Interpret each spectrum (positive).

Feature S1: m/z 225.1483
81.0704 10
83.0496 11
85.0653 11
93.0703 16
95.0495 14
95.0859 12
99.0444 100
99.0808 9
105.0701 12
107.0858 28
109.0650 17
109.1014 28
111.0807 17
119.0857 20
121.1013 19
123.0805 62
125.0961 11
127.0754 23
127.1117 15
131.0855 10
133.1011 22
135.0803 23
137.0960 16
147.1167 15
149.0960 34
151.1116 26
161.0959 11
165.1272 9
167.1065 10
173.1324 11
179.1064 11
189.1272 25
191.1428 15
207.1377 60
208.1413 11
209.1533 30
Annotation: C13H21O3+; most likely C13H20O3 as [M+H]+. No structure assigned. (p = 0.87). Elutes at 2.3 min.
Annotated peaks: 81.0704 C6H9+ (C7H12O3 lost); 83.0496 C5H7O+ (C8H14O2 lost); 85.0653 C5H9O+ (C8H12O2 lost); 93.0703 C7H9+ (C6H12O3 lost); 95.0495 C6H7O+ (C7H14O2 lost); 95.0859 C7H11+ (C6H10O3 lost); 99.0444 C5H7O2+ (C8H14O lost); 99.0808 C6H11O+ (C7H10O2 lost); 105.0701 C8H9+ (C5H12O3 lost); 107.0858 C8H11+ (C5H10O3 lost); 109.0650 C7H9O+ (C6H12O2 lost); 109.1014 C8H13+ (C5H8O3 lost); 111.0807 C7H11O+ (C6H10O2 lost); 119.0857 C9H11+ (C4H10O3 lost); 127.0754 C7H11O2+ (C6H10O lost); 127.1117 C8H15O+ (C5H6O2 lost); 131.0855 C10H11+ (C3H10O3 lost); 133.1011 C10H13+ (C3H8O3 lost); 137.0960 C9H13O+ (C4H8O2 lost); 147.1167 C11H15+ (C2H6O3 lost); 149.0960 C10H13O+ (C3H8O2 lost); 151.1116 C10H15O+ (C3H6O2 lost); 161.0959 C11H13O+ (C2H8O2 lost); 165.1272 C11H17O+ (C2H4O2 lost); 167.1065 C10H15O2+ (C3H6O lost); 179.1064 C11H15O2+ (C2H6O lost); 189.1272 C13H17O+ (2 H2O lost); 207.1377 C13H19O2+ (H2O lost)

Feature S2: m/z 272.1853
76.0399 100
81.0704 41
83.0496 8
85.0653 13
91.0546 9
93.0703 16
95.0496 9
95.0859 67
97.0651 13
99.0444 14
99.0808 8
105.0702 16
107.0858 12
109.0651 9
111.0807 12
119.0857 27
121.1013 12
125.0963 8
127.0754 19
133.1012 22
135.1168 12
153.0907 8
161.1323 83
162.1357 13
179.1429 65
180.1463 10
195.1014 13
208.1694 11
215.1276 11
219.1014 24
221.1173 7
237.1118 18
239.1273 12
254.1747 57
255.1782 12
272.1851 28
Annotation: The ion is C14H26NO4+. Likely class: Carboxylic acids and derivatives. (p = 1.00). Elutes at 2.3 min.
Annotated peaks: 76.0399 C2H6NO2+ (C12H20O2 lost); 81.0704 C6H9+ (C8H17NO4 lost); 83.0496 C5H7O+ (C9H19NO3 lost); 85.0653 C5H9O+ (C9H17NO3 lost); 91.0546 C7H7+ (C7H19NO4 lost); 93.0703 C7H9+ (C7H17NO4 lost); 95.0496 C6H7O+ (C8H19NO3 lost); 95.0859 C7H11+ (C7H15NO4 lost); 97.0651 C6H9O+ (C8H17NO3 lost); 99.0444 C5H7O2+ (C9H19NO2 lost); 99.0808 C6H11O+ (C8H15NO3 lost); 105.0702 C8H9+ (C6H17NO4 lost); 107.0858 C8H11+ (C6H15NO4 lost); 109.0651 C7H9O+ (C7H17NO3 lost); 111.0807 C7H11O+ (C7H15NO3 lost); 119.0857 C9H11+ (C5H15NO4 lost); 127.0754 C7H11O2+ (C7H15NO2 lost); 133.1012 C10H13+ (C4H13NO4 lost); 135.1168 C10H15+ (C4H11NO4 lost); 153.0907 C9H13O2+ (C5H13NO2 lost); 161.1323 C12H17+ (C2H9NO4 lost); 179.1429 C12H19O+ (C2H7NO3 lost); 195.1014 C11H15O3+ (C3H11NO lost); 208.1694 C13H22NO+ (CH2O2 + H2O lost); 215.1276 C11H19O4+ (C3H7N lost); 254.1747 C14H24NO3+ (H2O lost); 272.1851 precursor

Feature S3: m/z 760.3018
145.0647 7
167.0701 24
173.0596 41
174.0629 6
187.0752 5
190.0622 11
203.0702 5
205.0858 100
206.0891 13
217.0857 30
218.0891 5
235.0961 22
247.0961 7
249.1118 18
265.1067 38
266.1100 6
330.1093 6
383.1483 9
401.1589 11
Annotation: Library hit: Eleutheroside E; C34H46O18; [M+NH4]+; COc1cc(C2OCC3C(c4cc(OC)c(OC5OC(CO)C(O)C(O)C5O)c(OC)c4)OCC23)cc(OC)c1OC1OC(CO)C(O)C(O)C1O. Isomers are not excluded. Compound class: Lignan glycosides. Elutes at 2.3 min.
Annotated peaks: 145.0647 C10H9O+; 167.0701 C9H11O3+; 173.0596 C11H9O2+; 187.0752 C12H11O2+; 190.0622 C11H10O3+•; 203.0702 C12H11O3+; 205.0858 C12H13O3+; 217.0857 C13H13O3+; 235.0961 C13H15O4+; 247.0961 C14H15O4+; 265.1067 C14H17O5+; 383.1483 C22H23O6+; 401.1589 C22H25O7+

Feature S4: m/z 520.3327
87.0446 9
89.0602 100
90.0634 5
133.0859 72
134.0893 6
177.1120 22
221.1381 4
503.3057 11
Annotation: Putatively undecaethylene glycol (C22H46O12, [M+NH4]+): C(COCCOCCOCCOCCOCCOCCOCCOCCOCCO)OCCO. Class: Organic oxygen compounds > Organooxygen compounds. Elutes at 2.4 min.
Annotated peaks: 87.0446 C4H7O2+; 89.0602 C4H9O2+; 133.0859 C6H13O3+; 177.1120 C8H17O4+; 221.1381 C10H21O5+; 503.3057 C22H47O12+ (NH3 lost)

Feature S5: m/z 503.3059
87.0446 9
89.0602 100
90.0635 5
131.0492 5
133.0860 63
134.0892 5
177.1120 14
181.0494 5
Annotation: [M+H]+, C22H46O12, OCCOCCOCCOCCOCCOCCOCCOCCOCCOCCOCCO, undecaethylene glycol [level 2]. Compound class: Organooxygen compounds. Elutes at 2.4 min.
Annotated peaks: 87.0446 C4H7O2+; 89.0602 C4H9O2+; 133.0860 C6H13O3+; 177.1120 C8H17O4+

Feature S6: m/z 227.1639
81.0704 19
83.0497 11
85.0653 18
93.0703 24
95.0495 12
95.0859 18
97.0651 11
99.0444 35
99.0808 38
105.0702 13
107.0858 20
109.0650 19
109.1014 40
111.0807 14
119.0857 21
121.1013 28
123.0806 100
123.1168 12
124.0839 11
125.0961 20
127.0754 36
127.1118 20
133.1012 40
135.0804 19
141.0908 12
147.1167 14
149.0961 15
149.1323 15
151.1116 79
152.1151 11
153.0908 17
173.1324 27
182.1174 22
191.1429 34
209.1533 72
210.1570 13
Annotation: Level 3: related to the [M+H]+ ion of 7-methylidene-10-oxo-4-propan-2-ylundec-5-enoic acid, C=C(C=CC(CCC(=O)O)C(C)C)CCC(C)=O, with -C2H2 (-26.0157 Da). 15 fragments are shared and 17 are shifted. Formula C13H22O3, [M+H]+. The scaffold is a hypothesis. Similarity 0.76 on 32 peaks. Elutes at 2.4 min.
Annotated peaks: 81.0704 C6H9+ (C7H14O3 lost); 83.0497 C5H7O+ (C8H16O2 lost); 85.0653 C5H9O+ (C8H14O2 lost); 93.0703 C7H9+ (C6H14O3 lost); 95.0495 C6H7O+ (C7H16O2 lost); 95.0859 C7H11+ (C6H12O3 lost); 97.0651 C6H9O+ (C7H14O2 lost); 99.0444 C5H7O2+ (C8H16O lost); 105.0702 C8H9+ (C5H14O3 lost); 107.0858 C8H11+ (C5H12O3 lost); 109.0650 C7H9O+ (C6H14O2 lost); 109.1014 C8H13+ (C5H10O3 lost); 111.0807 C7H11O+ (C6H12O2 lost); 119.0857 C9H11+ (C4H12O3 lost); 123.1168 C9H15+ (C4H8O3 lost); 127.0754 C7H11O2+ (C6H12O lost); 127.1118 C8H15O+ (C5H8O2 lost); 133.1012 C10H13+ (C3H10O3 lost); 141.0908 C8H13O2+ (C5H10O lost); 147.1167 C11H15+ (C2H8O3 lost); 149.0961 C10H13O+ (C3H10O2 lost); 149.1323 C11H17+ (C2H6O3 lost); 151.1116 C10H15O+ (C3H8O2 lost); 153.0908 C9H13O2+ (C4H10O lost); 173.1324 C13H17+ (3 H2O lost); 191.1429 C13H19O+ (2 H2O lost); 209.1533 C13H21O2+ (H2O lost)

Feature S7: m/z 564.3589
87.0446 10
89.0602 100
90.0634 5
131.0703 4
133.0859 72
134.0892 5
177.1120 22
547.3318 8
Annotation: Neutral formula C24H50O13 ([M+NH4]+); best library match dodecaethylene glycol, SMILES OCCOCCOCCOCCOCCOCCOCCOCCOCCOCCOCCOCCO. Compound class: Organic oxygen compounds > Organooxygen compounds. Elutes at 2.4 min.
Annotated peaks: 87.0446 C4H7O2+; 89.0602 C4H9O2+; 131.0703 C6H11O3+; 133.0859 C6H13O3+; 177.1120 C8H17O4+; 547.3318 C24H51O13+ (NH3 lost)

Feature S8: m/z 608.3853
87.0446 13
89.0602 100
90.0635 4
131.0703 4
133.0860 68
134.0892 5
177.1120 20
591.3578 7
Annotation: HO-PEG13-OH, C26H54O14, [M+NH4]+, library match (level 2). SMILES OCCOCCOCCOCCOCCOCCOCCOCCOCCOCCOCCOCCOCCO. Elutes at 2.5 min.
Annotated peaks: 87.0446 C4H7O2+; 89.0602 C4H9O2+; 133.0860 C6H13O3+; 177.1120 C8H17O4+

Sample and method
Sample origin: Homo sapiens
Acquired on: Q Exactive
Preparation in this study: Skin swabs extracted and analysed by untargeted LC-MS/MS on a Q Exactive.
Material: skin swab
Title: MS Person Group 2
Accession: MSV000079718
